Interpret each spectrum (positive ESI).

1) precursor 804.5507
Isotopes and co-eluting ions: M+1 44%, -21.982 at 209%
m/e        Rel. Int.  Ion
67.055     43         C5H7+
69.070     21         C5H9+
71.074     13
81.070     34         C6H9+
83.086     13         C6H11+
86.097     64         C5H12N+
95.086     25         C7H11+
121.131    12
135.142    12
146.982    99         C2H5NaO4P+
300.945    37
300.985    25
590.673    14
621.490    63         C41H65O4+
745.480    32         C41H71NaO8P+
804.553    100        C44H80NNaO8P+ (precursor)
ID: C44H80NNaO8P+; most likely C44H80NO8P as [M+Na]+. No structure assigned. (p = 0.91). Retention 719 s. CE 40.

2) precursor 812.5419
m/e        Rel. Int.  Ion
60.082     3
71.074     2
86.097     24         C5H12N+
104.107    2
125.000    17         C2H6O4P+
184.074    100        C5H15NO4P+
300.968    2
ID: Ion formula C44H79NO10P+; adduct and structure open. (p = 0.97). Retention 687 s. CE 40.

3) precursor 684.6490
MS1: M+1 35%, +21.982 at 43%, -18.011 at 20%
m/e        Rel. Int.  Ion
55.055     9          C4H7+
56.050     9          C3H6N+
57.071     8          C4H9+
60.045     57         C2H6NO+
67.055     10         C5H7+
69.071     7          C5H9+
79.055     5          C6H7+
81.070     9          C6H9+
82.065     6          C5H8N+
83.086     7          C6H11+
86.060     14         C4H8NO+
93.070     8          C7H9+
95.086     10         C7H11+
97.102     7          C7H13+
184.075    8
252.270    7          C17H34N+
254.285    7          C17H36N+
264.268    30
282.279    67         C18H36NO+
300.290    12         C18H38NO2+
300.944    18
300.988    12
321.227    7
648.632    12         C42H82NO3+
666.641    100        C42H84NO4+
667.642    12
670.414    13
684.651    9          C42H86NO5+ (precursor)
ID: C42H86NO5+; most likely C42H85NO5 as [M+H]+. No structure assigned. Class: Sphingolipids. (p = 0.96). Retention 673 s. CE 40.

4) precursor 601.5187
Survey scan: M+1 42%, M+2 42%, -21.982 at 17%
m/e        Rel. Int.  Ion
55.055     15         C4H7+
57.071     5          C4H9+
67.055     33         C5H7+
69.071     17         C5H9+
79.055     11         C6H7+
81.070     41         C6H9+
83.086     13         C6H11+
91.055     6          C7H7+
93.070     14         C7H9+
95.086     34         C7H11+
97.102     7          C7H13+
105.070    4          C8H9+
107.086    8          C8H11+
109.101    16         C8H13+
119.086    4          C9H11+
121.101    10         C9H13+
123.117    7          C9H15+
133.101    4          C10H13+
135.117    8          C10H15+
137.133    4          C10H17+
147.118    2          C11H15+
149.133    4          C11H17+
161.133    3          C12H17+
263.236    4
265.252    4
300.949    4
545.496    3          C36H65O3+
601.520    100        C39H69O4+ (precursor)
ID: C39H69O4+; most likely C39H70O5 as [M+H-H2O]+. No structure assigned. (p = 0.91). Retention 684 s. CE 40.

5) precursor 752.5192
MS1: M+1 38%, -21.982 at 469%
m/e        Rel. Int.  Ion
55.055     7
57.071     12
67.055     19         C5H7+
69.071     8
71.074     11
71.086     9          C5H11+
79.055     7          C6H7+
81.070     23         C6H9+
83.086     5          C6H11+
85.102     5
86.097     75         C5H12N+
91.054     4          C7H7+
93.070     6          C7H9+
95.086     19         C7H11+
109.102    9          C8H13+
121.101    4          C9H13+
125.000    12
146.982    100        C2H5NaO4P+
184.073    59
262.253    10
300.943    4
547.474    9          C35H63O4+
569.454    53
570.454    7
572.538    4
693.446    54         C37H67NaO8P+
694.455    7
752.518    71         C40H76NNaO8P+ (precursor)
ID: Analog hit: PC 34:1 | [M+Na]+ | delta -30.0470 | -C2H6. That gives C40H76NO8P ([M+Na]+). The link is tentative. Retention 672 s. CE 40.

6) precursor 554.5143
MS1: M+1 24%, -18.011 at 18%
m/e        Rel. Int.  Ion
55.055     8          C4H7+
56.050     3
57.071     4          C4H9+
60.045     16         C2H6NO+
67.055     13         C5H7+
69.070     9          C5H9+
79.055     11         C6H7+
81.070     13         C6H9+
83.086     9          C6H11+
84.960     6
93.070     10         C7H9+
95.086     13         C7H11+
97.102     5          C7H13+
107.086    7          C8H11+
109.102    5          C8H13+
121.101    10         C9H13+
135.117    6          C10H15+
158.928    6
214.918    3
217.233    7
232.928    8
264.269    13         C18H34N+
272.258    8
282.279    16         C18H36NO+
518.496    6          C34H64NO2+
536.503    100        C34H66NO3+
537.506    7
554.515    13         C34H68NO4+ (precursor)
ID: Ion formula C34H68NO4+; adduct and structure open. (p = 1.00). Retention 704 s. CE 40.

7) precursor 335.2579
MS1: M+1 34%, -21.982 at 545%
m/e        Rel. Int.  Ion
55.055     8          C4H7+
57.034     10         C3H5O+
67.055     29         C5H7+
69.071     8          C5H9+
79.055     18         C6H7+
81.070     30         C6H9+
83.086     4          C6H11+
90.977     4
91.055     8          C7H7+
93.070     21         C7H9+
95.086     31         C7H11+
105.070    6          C8H9+
107.086    12         C8H11+
109.102    13         C8H13+
119.086    6          C9H11+
121.101    11         C9H13+
123.117    5          C9H15+
131.085    6          C10H11+
133.101    6          C10H13+
135.117    9          C10H15+
147.117    4          C11H15+
149.133    6          C11H17+
173.133    4          C13H17+
243.212    5          C18H27+
261.222    6          C18H29O+
300.945    4
321.229    7
335.258    100        C21H35O3+ (precursor)
ID: Ion formula C21H35O3+; adduct and structure open. May be an in-source fragment. (p = 1.00). Retention 670 s. CE 40.

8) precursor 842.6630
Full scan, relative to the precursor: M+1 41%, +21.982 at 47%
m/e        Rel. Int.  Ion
60.081     3
86.097     20         C5H12N+
98.984     2
125.000    17         C2H6O4P+
184.074    100        C5H15NO4P+
185.077    2
300.953    4
ID: Level 3: PC 40:2 | C48H92NO8P | [M+H]+. Retention 670 s. CE 40.

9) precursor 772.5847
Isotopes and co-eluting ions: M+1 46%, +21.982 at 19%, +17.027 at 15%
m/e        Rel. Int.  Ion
60.081     4
86.097     22         C5H12N+
98.985     2
125.000    18         C2H6O4P+
184.073    100        C5H15NO4P+
213.804    3
772.579    4          C43H83NO8P+ (precursor)
ID: Ion formula C43H83NO8P+; adduct and structure open. Class: Glycerophospholipids. (p = 0.99). Retention 669 s. CE 40.

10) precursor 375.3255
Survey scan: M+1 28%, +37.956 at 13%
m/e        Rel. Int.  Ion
55.055     3
57.071     4          C4H9+
69.071     3
71.086     2
123.044    100        C7H7O2+
124.048    4
137.060    3
375.326    37         C25H43O2+ (precursor)
ID: Ion formula C25H43O2+; adduct and structure open. (p = 0.99). Retention 672 s. CE 40.
Candidates for C25H42O2 [M+H]+, with the chance of each: 2-nonadec-1-enylbenzene-1,3-diol, CCCCCCCCCCCCCCCCCC=Cc1c(O)cccc1O, p=13%; 2-nonadecylcyclohexa-2,5-diene-1,4-dione, CCCCCCCCCCCCCCCCCCCC1=CC(=O)C=CC1=O, p=3%; none of these, p=84%

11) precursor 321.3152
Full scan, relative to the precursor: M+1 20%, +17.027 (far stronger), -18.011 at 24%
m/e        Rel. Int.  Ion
55.055     18         C4H7+
56.966     4
57.071     10         C4H9+
67.055     12         C5H7+
69.071     29         C5H9+
71.086     6          C5H11+
79.055     4          C6H7+
81.070     20         C6H9+
83.086     21         C6H11+
84.960     3
85.102     3          C6H13+
93.070     6          C7H9+
95.086     22         C7H11+
97.065     3          C6H9O+
97.102     19         C7H13+
107.086    4          C8H11+
109.102    14         C8H13+
111.081    3          C7H11O+
111.117    8          C8H15+
121.101    8          C9H13+
123.117    6          C9H15+
125.133    2          C9H17+
135.117    7          C10H15+
137.132    3          C10H17+
149.133    5          C11H17+
163.148    3          C12H19+
303.304    17         C22H39+
321.315    100        C22H41O+ (precursor)
ID: Ion formula C22H41O+; adduct and structure open. (p = 1.00). Retention 692 s. CE 40.

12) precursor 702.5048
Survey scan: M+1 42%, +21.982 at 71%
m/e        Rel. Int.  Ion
60.081     4
86.097     22         C5H12N+
125.000    17         C2H6O4P+
184.073    100        C5H15NO4P+
216.045    10
300.984    2
ID: PC 30:2, C38H72NO8P, [M+H]+; phosphatidylcholine by its class-specific fragments. Retention 687 s. CE 40.

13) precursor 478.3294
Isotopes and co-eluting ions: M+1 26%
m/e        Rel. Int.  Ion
55.055     2
56.050     2
57.071     7          C4H9+
67.055     2
69.071     2
71.074     12
71.086     4          C5H11+
81.070     3          C6H9+
83.086     2
85.102     3          C6H13+
86.097     62         C5H12N+
95.086     4          C7H11+
98.985     5          H4O4P+
109.102    2
125.000    21         C2H6O4P+
137.000    3          C3H6O4P+
158.928    2
163.015    24         C5H8O4P+
181.026    3          C5H10O5P+
184.074    8          C5H15NO4P+
232.928    2
236.921    2
300.084    2
309.089    2
319.194    2
419.255    5
456.217    14
478.329    100        C24H49NO6P+ (precursor)
ID: Ion formula C24H49NO6P+; adduct and structure open. (p = 0.98). Retention 700 s. CE 40.

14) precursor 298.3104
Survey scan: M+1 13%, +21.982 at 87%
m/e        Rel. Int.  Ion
55.055     1          C4H7+
57.071     13         C4H9+
71.086     8          C5H11+
73.047     1
83.086     1          C6H11+
85.102     4          C6H13+
95.086     1          C7H11+
109.101    1          C8H13+
166.064    1
184.889    1
188.045    1
268.000    1
268.976    2
282.278    3
282.995    3
284.031    3
285.008    1
285.035    1
286.048    1
298.310    100        C19H40NO+ (precursor)
ID: Ion formula C19H40NO+; adduct and structure open. (p = 1.00). Retention 671 s. CE 40.

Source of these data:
Sample origin: Triticum aestivum
Instrument: Thermo Q Exactive HF-X Orbitrap
Strain: Zhoumai 22
Material: grain
Extract: 80% methanol
Method: positive polarity, C18
Sample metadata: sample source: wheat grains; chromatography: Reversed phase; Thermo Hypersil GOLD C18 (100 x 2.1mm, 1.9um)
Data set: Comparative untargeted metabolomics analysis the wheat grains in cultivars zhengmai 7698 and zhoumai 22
